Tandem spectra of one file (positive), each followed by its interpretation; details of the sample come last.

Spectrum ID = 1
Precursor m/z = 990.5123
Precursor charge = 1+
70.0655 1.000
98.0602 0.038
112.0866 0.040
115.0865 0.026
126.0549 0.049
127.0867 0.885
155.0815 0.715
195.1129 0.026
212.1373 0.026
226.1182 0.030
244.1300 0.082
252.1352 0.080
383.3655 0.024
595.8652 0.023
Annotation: The ion is C42H68N15O13+. RT 26 s.
Annotated peaks: m/z 70.0655 C4H8N+; m/z 126.0549 C6H8NO2+; m/z 127.0867 C6H11N2O+; m/z 155.0815 C7H11N2O2+; m/z 252.1352 C12H18N3O3+

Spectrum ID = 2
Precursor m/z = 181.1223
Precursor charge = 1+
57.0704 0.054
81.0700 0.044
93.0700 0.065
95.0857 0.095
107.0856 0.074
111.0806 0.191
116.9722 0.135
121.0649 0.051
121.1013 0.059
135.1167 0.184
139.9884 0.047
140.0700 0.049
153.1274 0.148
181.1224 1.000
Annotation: The ion is C11H17O2+. RT 317 s.
Annotated peaks: m/z 57.0704 C4H9+; m/z 81.0700 C6H9+; m/z 93.0700 C7H9+ loss of C4H8O2; m/z 95.0857 C7H11+ loss of C4H6O2; m/z 107.0856 C8H11+ loss of C3H6O2; m/z 111.0806 C7H11O+ loss of C4H6O; m/z 121.0649 C8H9O+ loss of C3H8O; m/z 121.1013 C9H13+ loss of C2H4O2; m/z 135.1167 C10H15+ loss of CH2O2; m/z 153.1274 C10H17O+ loss of CO; m/z 181.1224 precursor

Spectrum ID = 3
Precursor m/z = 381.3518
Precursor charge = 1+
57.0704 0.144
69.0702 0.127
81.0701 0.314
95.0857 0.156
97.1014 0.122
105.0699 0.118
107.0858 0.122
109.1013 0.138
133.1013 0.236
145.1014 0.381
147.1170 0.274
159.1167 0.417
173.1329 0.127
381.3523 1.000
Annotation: The ion is C28H45+. Class: Steroids and steroid derivatives. RT 530 s.
Annotated peaks: m/z 57.0704 C4H9+; m/z 69.0702 C5H9+; m/z 81.0701 C6H9+; m/z 95.0857 C7H11+; m/z 97.1014 C7H13+; m/z 105.0699 C8H9+; m/z 107.0858 C8H11+; m/z 109.1013 C8H13+; m/z 133.1013 C10H13+; m/z 145.1014 C11H13+; m/z 147.1170 C11H15+; m/z 159.1167 C12H15+; m/z 173.1329 C13H17+; m/z 381.3523 precursor

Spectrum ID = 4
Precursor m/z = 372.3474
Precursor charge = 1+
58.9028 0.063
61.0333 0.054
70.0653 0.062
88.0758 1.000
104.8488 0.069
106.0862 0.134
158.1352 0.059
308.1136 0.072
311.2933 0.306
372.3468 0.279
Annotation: Ion C22H46NO3+, likely [M+H]+ of C22H45NO3; structure open. Class: Fatty Acyls. RT 449 s.
Candidates for C22H45NO3 [M+H]+, with the chance of each: N,N-bis(2-hydroxyethyl)octadecanamide, CCCCCCCCCCCCCCCCCC(=O)N(CCO)CCO (0.28); 2-(2-hydroxyethylamino)ethyl octadecanoate, CCCCCCCCCCCCCCCCCC(=O)OCCNCCO (0.24); not listed (0.48)
Annotated peaks: m/z 70.0653 C4H8N+; m/z 88.0758 C4H10NO+; m/z 106.0862 C4H12NO2+; m/z 372.3468 precursor

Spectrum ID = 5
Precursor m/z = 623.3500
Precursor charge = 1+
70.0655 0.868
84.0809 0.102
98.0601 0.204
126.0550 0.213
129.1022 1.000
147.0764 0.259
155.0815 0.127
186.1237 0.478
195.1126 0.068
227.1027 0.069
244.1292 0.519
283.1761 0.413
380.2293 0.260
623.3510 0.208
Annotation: Ion C28H47N8O8+, likely [M+H]+ of C28H46N8O8; structure open. Class: Polypeptides. RT 29 s.
Candidates for C28H46N8O8 [M+H]+, with the chance of each: NCCCCC(NC(=O)CNC(=O)C1CCCN1C(=O)C1CCCN1)C(=O)N1CCCC1C(=O)NC(CCC(N)=O)C(=O)O (in silico) (0.15); not listed (0.85)
Annotated peaks: m/z 70.0655 C4H8N+; m/z 84.0809 C5H10N+; m/z 98.0601 C5H8NO+; m/z 126.0550 C6H8NO2+; m/z 129.1022 C6H13N2O+; m/z 147.0764 C5H11N2O3+; m/z 155.0815 C7H11N2O2+; m/z 186.1237 C8H16N3O2+; m/z 195.1126 C10H15N2O2+; m/z 227.1027 C10H15N2O4+; m/z 244.1292 C10H18N3O4+; m/z 623.3510 precursor

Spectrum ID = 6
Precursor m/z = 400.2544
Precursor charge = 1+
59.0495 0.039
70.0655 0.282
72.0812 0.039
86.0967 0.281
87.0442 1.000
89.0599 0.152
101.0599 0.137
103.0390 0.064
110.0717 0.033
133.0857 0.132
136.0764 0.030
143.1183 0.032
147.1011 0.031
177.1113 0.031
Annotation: The ion is C17H38NO9+. RT 187 s.
Annotated peaks: m/z 87.0442 C4H7O2+; m/z 89.0599 C4H9O2+; m/z 101.0599 C5H9O2+; m/z 103.0390 C4H7O3+; m/z 133.0857 C6H13O3+

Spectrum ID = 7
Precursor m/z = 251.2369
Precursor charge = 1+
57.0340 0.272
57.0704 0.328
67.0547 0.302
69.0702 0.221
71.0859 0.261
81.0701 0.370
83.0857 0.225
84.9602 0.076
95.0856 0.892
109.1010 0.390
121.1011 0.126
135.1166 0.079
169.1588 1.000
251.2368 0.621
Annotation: The ion is C17H31O+. Class: Organooxygen compounds. RT 411 s.
Annotated peaks: m/z 57.0340 C3H5O+; m/z 57.0704 C4H9+; m/z 67.0547 C5H7+; m/z 69.0702 C5H9+; m/z 71.0859 C5H11+; m/z 81.0701 C6H9+; m/z 83.0857 C6H11+; m/z 95.0856 C7H11+; m/z 109.1010 C8H13+; m/z 121.1011 C9H13+; m/z 135.1166 C10H15+; m/z 169.1588 C11H21O+ loss of C6H10; m/z 251.2368 precursor

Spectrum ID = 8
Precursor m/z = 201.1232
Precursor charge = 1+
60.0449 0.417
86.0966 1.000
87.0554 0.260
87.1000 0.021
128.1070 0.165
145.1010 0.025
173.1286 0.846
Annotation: The ion is C9H17N2O3+. Class: Carboxylic acids and derivatives. RT 181 s.
Annotated peaks: m/z 60.0449 C2H6NO+; m/z 86.0966 C5H12N+; m/z 87.0554 C3H7N2O+; m/z 128.1070 C7H14NO+ loss of C2H3NO2; m/z 173.1286 C8H17N2O2+ loss of CO

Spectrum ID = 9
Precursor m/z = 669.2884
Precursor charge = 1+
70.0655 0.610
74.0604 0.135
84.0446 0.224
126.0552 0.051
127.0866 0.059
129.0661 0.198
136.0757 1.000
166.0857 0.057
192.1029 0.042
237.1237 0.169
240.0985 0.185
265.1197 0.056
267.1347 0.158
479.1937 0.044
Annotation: Ion C32H41N6O10+, likely [M+H]+ of C32H40N6O10; structure open. Class: Polypeptides. RT 185 s.
Candidates for C32H40N6O10 [M+H]+, with the chance of each: CC(O)C(NC(=O)C(Cc1ccc(O)cc1)NC(=O)C(CCC(N)=O)NC(=O)C1CCC(=O)N1)C(=O)NC(Cc1ccccc1)C(=O)O (in silico) (0.17); NC(=O)CCC(NC(=O)C1CCC(=O)N1)C(=O)NC(Cc1ccc(O)cc1)C(=O)NC(CCO)C(=O)NC(Cc1ccccc1)C(=O)O (in silico) (0.03); not listed (0.80)
Annotated peaks: m/z 70.0655 C4H8N+; m/z 74.0604 C3H8NO+; m/z 84.0446 C4H6NO+; m/z 126.0552 C6H8NO2+; m/z 127.0866 C6H11N2O+; m/z 129.0661 C5H9N2O2+; m/z 136.0757 C8H10NO+; m/z 166.0857 C9H12NO2+; m/z 192.1029 C11H14NO2+; m/z 237.1237 C12H17N2O3+; m/z 240.0985 C10H14N3O4+; m/z 265.1197 C14H13N6+; m/z 479.1937 C25H27N4O6+

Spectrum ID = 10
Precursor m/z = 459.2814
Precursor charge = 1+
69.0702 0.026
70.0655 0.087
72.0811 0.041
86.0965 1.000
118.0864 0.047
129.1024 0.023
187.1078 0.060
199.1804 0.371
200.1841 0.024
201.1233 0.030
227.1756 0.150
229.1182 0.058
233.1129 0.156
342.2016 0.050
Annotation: Ion C21H39N4O7+, likely [M+H]+ of C21H38N4O7; structure open. RT 173 s.
Annotated peaks: m/z 70.0655 C4H8N+; m/z 72.0811 C4H10N+; m/z 86.0965 C5H12N+; m/z 118.0864 C5H12NO2+; m/z 187.1078 C8H15N2O3+; m/z 199.1804 C11H23N2O+; m/z 227.1756 C12H23N2O2+; m/z 229.1182 C10H17N2O4+; m/z 233.1129 C9H17N2O5+; m/z 342.2016 C16H28N3O5+

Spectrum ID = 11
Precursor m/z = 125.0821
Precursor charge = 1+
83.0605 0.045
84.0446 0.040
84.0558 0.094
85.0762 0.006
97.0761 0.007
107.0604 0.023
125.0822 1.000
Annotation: The ion is C5H9N4+. RT 707 s.
Annotated peaks: m/z 83.0605 C4H7N2+ loss of CH2N2; m/z 84.0558 C3H6N3+ loss of C2H3N; m/z 85.0762 C4H9N2+ loss of CN2; m/z 125.0822 precursor

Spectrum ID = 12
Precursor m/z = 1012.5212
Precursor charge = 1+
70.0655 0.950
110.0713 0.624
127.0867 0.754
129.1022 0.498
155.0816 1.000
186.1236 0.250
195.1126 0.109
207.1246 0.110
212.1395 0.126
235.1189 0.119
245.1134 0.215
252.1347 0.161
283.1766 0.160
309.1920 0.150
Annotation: The ion is C46H70N13O13+. RT 29 s.
Annotated peaks: m/z 70.0655 C4H8N+; m/z 110.0713 C5H8N3+; m/z 127.0867 C6H11N2O+; m/z 129.1022 C6H13N2O+; m/z 155.0816 C7H11N2O2+; m/z 186.1236 C8H16N3O2+; m/z 195.1126 C10H15N2O2+; m/z 207.1246 C10H15N4O+; m/z 212.1395 C10H18N3O2+; m/z 235.1189 C11H15N4O2+; m/z 245.1134 C10H17N2O5+; m/z 252.1347 C12H18N3O3+; m/z 283.1766 C13H23N4O3+

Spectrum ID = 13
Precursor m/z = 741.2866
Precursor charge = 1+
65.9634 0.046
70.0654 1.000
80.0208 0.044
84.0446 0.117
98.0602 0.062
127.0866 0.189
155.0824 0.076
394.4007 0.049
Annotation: Ion C36H42N6NaO10+, likely [M+Na]+ of C36H42N6O10; structure open. Class: Polypeptides. This ion alone may not settle the call. RT 168 s.
Annotated peaks: m/z 70.0654 C4H8N+; m/z 84.0446 C4H6NO+; m/z 98.0602 C5H8NO+; m/z 127.0866 C6H11N2O+

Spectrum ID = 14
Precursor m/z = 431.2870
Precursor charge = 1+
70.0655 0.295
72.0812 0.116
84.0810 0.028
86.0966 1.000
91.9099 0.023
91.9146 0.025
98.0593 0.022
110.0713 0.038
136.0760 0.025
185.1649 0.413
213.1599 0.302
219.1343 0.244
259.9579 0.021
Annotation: Ion C20H39N4O6+, likely [M+H]+ of C20H38N4O6; structure open. Class: Polypeptides. RT 153 s.
Annotated peaks: m/z 70.0655 C4H8N+; m/z 72.0812 C4H10N+; m/z 86.0966 C5H12N+; m/z 185.1649 C10H21N2O+; m/z 213.1599 C11H21N2O2+; m/z 219.1343 C9H19N2O4+

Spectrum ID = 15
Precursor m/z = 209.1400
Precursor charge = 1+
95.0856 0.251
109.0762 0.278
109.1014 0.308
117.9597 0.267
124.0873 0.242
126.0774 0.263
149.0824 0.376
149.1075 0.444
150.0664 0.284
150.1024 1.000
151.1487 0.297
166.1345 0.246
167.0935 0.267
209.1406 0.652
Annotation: The ion is C10H17N4O+. This ion alone may not settle the call. RT 708 s.
Annotated peaks: m/z 95.0856 C7H11+; m/z 109.0762 C6H9N2+; m/z 109.1014 C8H13+; m/z 124.0873 C6H10N3+ loss of C4H7NO; m/z 149.0824 C7H9N4+ loss of C3H8O; m/z 149.1075 C9H13N2+ loss of CH4N2O; m/z 150.0664 C7H8N3O+ loss of C3H9N; m/z 150.1024 C8H12N3+ loss of C2H5NO; m/z 166.1345 C9H16N3+ loss of HNCO; m/z 167.0935 C7H11N4O+ loss of C3H6; m/z 209.1406 precursor

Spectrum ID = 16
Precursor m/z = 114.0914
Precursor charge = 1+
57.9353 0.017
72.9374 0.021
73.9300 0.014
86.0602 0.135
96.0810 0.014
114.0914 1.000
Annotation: Ion C6H12NO+, likely [M+H]+ of C6H11NO; structure open. RT 614 s.
Candidates for C6H11NO [M+H]+, with the chance of each: 1-Ethyl-2-pyrrolidinone, CCN1CCCC1=O (0.40); 1-(azetidin-1-yl)propan-2-one, CC(=O)CN1CCC1 (0.03); not listed (0.57)
Annotated peaks: m/z 86.0602 C4H8NO+ loss of C2H4; m/z 96.0810 C6H10N+ loss of H2O; m/z 114.0914 precursor

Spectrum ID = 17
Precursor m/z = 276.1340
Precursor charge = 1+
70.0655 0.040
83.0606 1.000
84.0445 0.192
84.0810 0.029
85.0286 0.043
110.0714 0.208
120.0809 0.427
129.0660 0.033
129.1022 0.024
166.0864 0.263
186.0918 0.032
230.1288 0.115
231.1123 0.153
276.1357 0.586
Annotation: The ion is C14H18N3O3+. Class: Carboxylic acids and derivatives. RT 50 s.
Annotated peaks: m/z 70.0655 C4H8N+; m/z 83.0606 C4H7N2+; m/z 84.0445 C4H6NO+; m/z 85.0286 C4H5O2+; m/z 110.0714 C5H8N3+; m/z 120.0809 C8H10N+; m/z 166.0864 C9H12NO2+; m/z 230.1288 C13H16N3O+ loss of CH2O2; m/z 231.1123 C13H15N2O2+ loss of CH3NO; m/z 276.1357 precursor

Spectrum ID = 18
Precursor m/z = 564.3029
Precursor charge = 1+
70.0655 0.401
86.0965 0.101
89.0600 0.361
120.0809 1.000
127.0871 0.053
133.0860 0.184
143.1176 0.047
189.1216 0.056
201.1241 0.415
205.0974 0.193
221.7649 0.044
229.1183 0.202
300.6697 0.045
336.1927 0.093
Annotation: Ion C27H42N5O8+, likely [M+H]+ of C27H41N5O8; structure open. Class: Polypeptides. RT 223 s.
Annotated peaks: m/z 70.0655 C4H8N+; m/z 86.0965 C5H12N+; m/z 120.0809 C8H10N+; m/z 127.0871 C6H11N2O+; m/z 143.1176 C7H15N2O+; m/z 201.1241 C9H17N2O3+; m/z 205.0974 C11H13N2O2+; m/z 229.1183 C10H17N2O4+; m/z 336.1927 C17H26N3O4+

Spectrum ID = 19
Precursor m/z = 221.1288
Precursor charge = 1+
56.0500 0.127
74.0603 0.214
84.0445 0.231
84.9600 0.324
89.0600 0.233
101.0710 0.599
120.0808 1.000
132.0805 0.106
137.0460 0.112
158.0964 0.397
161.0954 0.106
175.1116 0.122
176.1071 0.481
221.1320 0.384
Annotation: The ion is C12H17N2O2+. RT 55 s.
Annotated peaks: m/z 56.0500 C3H6N+; m/z 74.0603 C3H8NO+; m/z 84.0445 C4H6NO+; m/z 101.0710 C4H9N2O+; m/z 120.0808 C8H10N+; m/z 132.0805 C9H10N+ loss of C3H7NO2; m/z 158.0964 C11H12N+ loss of CH5NO2; m/z 161.0954 C11H13O+ loss of CH4N2O; m/z 176.1071 C11H14NO+ loss of CH3NO

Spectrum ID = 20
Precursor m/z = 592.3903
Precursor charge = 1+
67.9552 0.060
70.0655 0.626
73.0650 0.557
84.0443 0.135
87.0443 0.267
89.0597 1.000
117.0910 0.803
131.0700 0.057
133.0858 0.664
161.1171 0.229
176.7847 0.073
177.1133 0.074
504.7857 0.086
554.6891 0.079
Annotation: The ion is C26H58NO13+. Class: Organooxygen compounds. RT 208 s.
Annotated peaks: m/z 73.0650 C4H9O+; m/z 87.0443 C4H7O2+; m/z 89.0597 C4H9O2+; m/z 117.0910 C6H13O2+; m/z 131.0700 C6H11O3+; m/z 133.0858 C6H13O3+; m/z 161.1171 C8H17O3+

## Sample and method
Source: Homo sapiens
Mass spectrometer: Q Exactive
Time: 19:00 h
Material: saliva
Extract: 80% methanol
Study: SEED - Saliva Dataset
Accession: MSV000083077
